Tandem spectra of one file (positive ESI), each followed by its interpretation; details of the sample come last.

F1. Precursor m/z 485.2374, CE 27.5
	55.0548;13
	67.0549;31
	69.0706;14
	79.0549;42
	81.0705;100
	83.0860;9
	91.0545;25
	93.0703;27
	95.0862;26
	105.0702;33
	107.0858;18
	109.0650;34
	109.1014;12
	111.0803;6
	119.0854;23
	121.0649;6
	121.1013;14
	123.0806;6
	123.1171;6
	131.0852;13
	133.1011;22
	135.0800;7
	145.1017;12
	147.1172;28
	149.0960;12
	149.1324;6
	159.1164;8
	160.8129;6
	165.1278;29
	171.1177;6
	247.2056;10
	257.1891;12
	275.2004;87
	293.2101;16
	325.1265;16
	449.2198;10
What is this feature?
Ion formula C24H37O10+; adduct and structure open.
Fragment ions: 55.0548 C4H7+; 67.0549 C5H7+; 69.0706 C5H9+; 79.0549 C6H7+; 81.0705 C6H9+; 83.0860 C6H11+; 91.0545 C7H7+; 93.0703 C7H9+; 95.0862 C7H11+; 105.0702 C8H9+; 107.0858 C8H11+; 109.0650 C7H9O+; 109.1014 C8H13+; 111.0803 C7H11O+; 119.0854 C9H11+; 121.0649 C8H9O+; 121.1013 C9H13+; 123.0806 C8H11O+; 123.1171 C9H15+; 131.0852 C10H11+; 133.1011 C10H13+; 135.0800 C9H11O+; 145.1017 C11H13+; 147.1172 C11H15+; 149.0960 C10H13O+; 149.1324 C11H17+; 159.1164 C12H15+; 165.1278 C11H17O+; 171.1177 C13H15+; 247.2056 C17H27O+; 275.2004 C18H27O2+

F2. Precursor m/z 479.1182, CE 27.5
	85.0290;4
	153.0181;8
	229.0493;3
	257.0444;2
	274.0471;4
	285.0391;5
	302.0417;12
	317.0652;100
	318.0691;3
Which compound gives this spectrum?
C22H22O12, seen as [M+H]+. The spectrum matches Isorhamnetin-3-O-glucoside, c1cc(O)c(OC)cc1-c1oc2cc(O)cc(O)c2c(=O)c1OC1OC(CO)C(O)C(O)C1O (MSI level 2). Isomers are not excluded. Class: Phenylpropanoids and polyketides / Flavonoids.
Fragment ions: 85.0290 C4H5O2+; 153.0181 C7H5O4+; 229.0493 C13H9O4+; 257.0444 C14H9O5+; 285.0391 C15H9O6+; 302.0417 C15H10O7+•; 317.0652 C16H13O7+

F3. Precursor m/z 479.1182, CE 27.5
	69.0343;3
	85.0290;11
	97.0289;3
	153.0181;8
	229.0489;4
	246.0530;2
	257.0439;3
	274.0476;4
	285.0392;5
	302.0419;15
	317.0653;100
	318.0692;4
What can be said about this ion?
Isorhamnetin-3-O-glucoside, C22H22O12, [M+H]+, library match (level 2). SMILES COc1cc(-c2oc3cc(O)cc(O)c3c(=O)c2OC2OC(CO)C(O)C(O)C2O)ccc1O No standard was run, so an isomer is possible. Class: Flavonoids.
Fragment ions: 69.0343 C4H5O+; 85.0290 C4H5O2+; 97.0289 C5H5O2+; 153.0181 C7H5O4+; 229.0489 C13H9O4+; 257.0439 C14H9O5+; 285.0392 C15H9O6+; 302.0419 C15H10O7+•; 317.0653 C16H13O7+

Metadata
Study organism: Opuntia dillenii
Instrument: Q Exactive
Data set: Reference metabolome of Opuntia dillenii, several tissues, redundant spectra removed
